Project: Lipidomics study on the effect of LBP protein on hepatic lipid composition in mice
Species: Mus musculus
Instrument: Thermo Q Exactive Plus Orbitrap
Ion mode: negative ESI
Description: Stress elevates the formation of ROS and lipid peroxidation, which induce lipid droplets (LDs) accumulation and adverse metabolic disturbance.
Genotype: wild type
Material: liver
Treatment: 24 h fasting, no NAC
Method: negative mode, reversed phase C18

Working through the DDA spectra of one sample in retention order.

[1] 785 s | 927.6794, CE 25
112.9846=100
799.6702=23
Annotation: Ion formula C49H97N2NaO10P-; adduct and structure open. Another ion of the same compound would help confirm this. Confidence 0.97.
Fragment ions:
- m/z 799.6702 C46H92N2O6P-
- m/z 112.9846 C2H2NaO4-

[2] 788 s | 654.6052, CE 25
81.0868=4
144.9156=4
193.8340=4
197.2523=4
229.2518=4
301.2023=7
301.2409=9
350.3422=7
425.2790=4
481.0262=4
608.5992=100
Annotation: Ion formula C40H80NO5-; adduct and structure open. Likely class: Sphingolipids. Confidence 1.00.
Fragment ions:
- m/z 608.5992 C39H78NO3-
- m/z 350.3422 C23H44NO-
- m/z 301.2023 C16H29O5-

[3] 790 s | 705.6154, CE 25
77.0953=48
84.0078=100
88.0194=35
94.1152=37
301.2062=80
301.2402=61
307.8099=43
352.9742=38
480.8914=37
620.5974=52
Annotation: Not annotated.
